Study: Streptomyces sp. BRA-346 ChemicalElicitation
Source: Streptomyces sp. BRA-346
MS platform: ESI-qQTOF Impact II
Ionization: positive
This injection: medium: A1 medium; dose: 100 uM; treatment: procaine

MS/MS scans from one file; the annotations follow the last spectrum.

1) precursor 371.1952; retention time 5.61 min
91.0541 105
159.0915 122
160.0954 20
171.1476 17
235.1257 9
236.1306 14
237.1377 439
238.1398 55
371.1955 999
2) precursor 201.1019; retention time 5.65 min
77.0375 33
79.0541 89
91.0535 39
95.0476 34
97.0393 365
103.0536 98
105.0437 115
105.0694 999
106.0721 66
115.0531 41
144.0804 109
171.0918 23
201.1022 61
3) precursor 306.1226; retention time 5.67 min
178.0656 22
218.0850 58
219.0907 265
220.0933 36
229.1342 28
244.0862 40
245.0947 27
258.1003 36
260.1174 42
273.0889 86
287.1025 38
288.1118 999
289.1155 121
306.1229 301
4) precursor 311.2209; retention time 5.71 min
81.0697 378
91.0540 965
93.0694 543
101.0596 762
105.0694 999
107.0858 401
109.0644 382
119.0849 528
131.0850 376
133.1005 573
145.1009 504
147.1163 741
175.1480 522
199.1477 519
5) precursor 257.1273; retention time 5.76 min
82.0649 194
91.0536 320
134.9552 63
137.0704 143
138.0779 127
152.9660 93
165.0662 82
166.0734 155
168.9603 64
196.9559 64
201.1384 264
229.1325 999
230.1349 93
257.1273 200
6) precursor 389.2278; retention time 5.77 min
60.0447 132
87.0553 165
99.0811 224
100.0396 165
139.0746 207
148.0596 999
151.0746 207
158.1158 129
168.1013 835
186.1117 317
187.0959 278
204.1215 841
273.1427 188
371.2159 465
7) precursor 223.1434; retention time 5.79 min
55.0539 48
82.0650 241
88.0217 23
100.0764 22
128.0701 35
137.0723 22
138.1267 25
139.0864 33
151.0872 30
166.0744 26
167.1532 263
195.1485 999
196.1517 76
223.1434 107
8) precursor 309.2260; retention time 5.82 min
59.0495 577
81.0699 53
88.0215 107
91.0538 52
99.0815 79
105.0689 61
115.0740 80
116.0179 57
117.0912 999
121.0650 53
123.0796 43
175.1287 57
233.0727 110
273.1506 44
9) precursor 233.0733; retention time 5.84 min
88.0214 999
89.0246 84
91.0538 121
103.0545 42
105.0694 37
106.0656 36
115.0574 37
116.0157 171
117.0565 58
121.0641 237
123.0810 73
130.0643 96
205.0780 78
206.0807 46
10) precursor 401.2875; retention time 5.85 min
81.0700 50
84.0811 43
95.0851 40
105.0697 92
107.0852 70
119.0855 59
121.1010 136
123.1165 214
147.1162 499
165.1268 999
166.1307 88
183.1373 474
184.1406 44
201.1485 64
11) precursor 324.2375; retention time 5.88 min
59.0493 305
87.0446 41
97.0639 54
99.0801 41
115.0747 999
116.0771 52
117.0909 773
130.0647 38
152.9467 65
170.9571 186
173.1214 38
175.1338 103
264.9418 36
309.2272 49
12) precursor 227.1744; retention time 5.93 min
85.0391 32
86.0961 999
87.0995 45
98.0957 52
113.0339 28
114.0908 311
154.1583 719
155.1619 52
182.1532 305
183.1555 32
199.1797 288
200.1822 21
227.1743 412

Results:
1 (371.1952): No confident match or formula.
2 (201.1019): C12H13N2O+; most likely C12H12N2O as [M+H]+. No structure assigned.
Assigned peaks: 79.0541: C6H7+; 97.0393: C4H5N2O+; 103.0536: C8H7+; 105.0437: C6H5N2+; 105.0694: C8H9+; 115.0531: C9H7+; 144.0804: C10H10N+; 201.1022: precursor
3 (306.1226): C18H16N3O2+; most likely C18H15N3O2 as [M+H]+. No structure assigned.
Assigned peaks: 219.0907: C15H11N2+; 244.0862: C16H10N3+; 260.1174: C17H14N3+; 288.1118: C18H14N3O+; 306.1229: precursor
4 (311.2209): The ion is C18H31O4+.
Assigned peaks: 81.0697: C6H9+; 91.0540: C7H7+; 93.0694: C7H9+; 101.0596: C5H9O2+; 105.0694: C8H9+; 107.0858: C8H11+; 109.0644: C7H9O+; 119.0849: C9H11+; 131.0850: C10H11+; 133.1005: C10H13+; 145.1009: C11H13+; 147.1163: C11H15+; 175.1480: C13H19+; 199.1477: C15H19+
5 (257.1273): The ion is C15H17N2O2+. Likely class: Carboxylic acids and derivatives.
Assigned peaks: 82.0649: C5H8N+; 91.0536: C7H7+; 137.0704: C7H9N2O+; 138.0779: C7H10N2O+•; 165.0662: C8H9N2O2+; 166.0734: C8H10N2O2+•; 201.1384: C13H17N2+; 229.1325: C14H17N2O+; 257.1273: precursor
6 (389.2278): C18H33N2O7+; most likely C18H32N2O7 as [M+H]+. No structure assigned.
Assigned peaks: 60.0447: C2H6NO+; 87.0553: C3H7N2O+; 99.0811: C6H11O+; 100.0396: C4H6NO2+; 139.0746: C8H11O2+; 148.0596: C5H10NO4+; 151.0746: C9H11O2+; 168.1013: C9H14NO2+; 186.1117: C9H16NO3+; 187.0959: C9H15O4+; 204.1215: C9H18NO4+; 273.1427: C12H21N2O5+; 371.2159: C18H31N2O6+
7 (223.1434): The ion is C12H19N2O2+.
Assigned peaks: 55.0539: C4H7+; 82.0650: C5H8N+; 167.1532: C10H19N2+; 195.1485: C11H19N2O+; 223.1434: precursor
8 (309.2260): C15H33O6+; most likely C15H32O6 as [M+H]+. No structure assigned.
Chance of each structure for C15H32O6 [M+H]+: PPG (5), CC(O)COC(C)COC(C)COC(C)COC(C)CO, p=0.30; CC(O)COCC(C)OC(C)COCC(C)OC(C)CO, p=0.04; CC(O)COC(C)COCC(C)OCC(C)OCC(C)O, p=0.04; other, p=0.62
Assigned peaks: 59.0495: C3H7O+; 81.0699: C6H9+; 91.0538: C7H7+; 105.0689: C8H9+; 115.0740: C6H11O2+; 117.0912: C6H13O2+; 121.0650: C8H9O+; 123.0796: C8H11O+
9 (233.0733): C12H13N2OS+; most likely C12H12N2OS as [M+H]+. No structure assigned.
Chance of each structure for C12H12N2OS [M+H]+: O=C1NCCSC1c1c[nH]c2ccccc12 (in silico), p=0.08; O=C1SCCNC1c1c[nH]c2ccccc12 (in silico), p=0.05; O=CN1CCSC1c1c[nH]c2ccccc12 (in silico), p=0.04; other, p=0.83
Assigned peaks: 88.0214: C3H6NS+; 91.0538: C7H7+; 103.0545: C8H7+; 116.0157: C4H6NOS+; 121.0641: C8H9O+; 123.0810: C8H11O+; 130.0643: C9H8N+; 205.0780: C11H13N2S+
10 (401.2875): The ion is C22H41O6+.
Assigned peaks: 81.0700: C6H9+; 105.0697: C8H9+; 107.0852: C8H11+; 119.0855: C9H11+; 121.1010: C9H13+; 123.1165: C9H15+; 147.1162: C11H15+; 165.1268: C11H17O+; 183.1373: C11H19O2+; 201.1485: C11H21O3+
11 (324.2375): C15H34NO6+; most likely C15H30O6 as [M+NH4]+. No structure assigned.
Assigned peaks: 59.0493: C3H7O+; 87.0446: C4H7O2+; 97.0639: C6H9O+; 99.0801: C6H11O+; 115.0747: C6H11O2+; 117.0909: C6H13O2+; 175.1338: C12H17N+•
12 (227.1744): The ion is C12H23N2O2+.
Assigned peaks: 86.0961: C5H12N+; 98.0957: C6H12N+; 114.0908: C6H12NO+; 154.1583: C10H20N+; 182.1532: C11H20NO+; 199.1797: C11H23N2O+; 227.1743: precursor
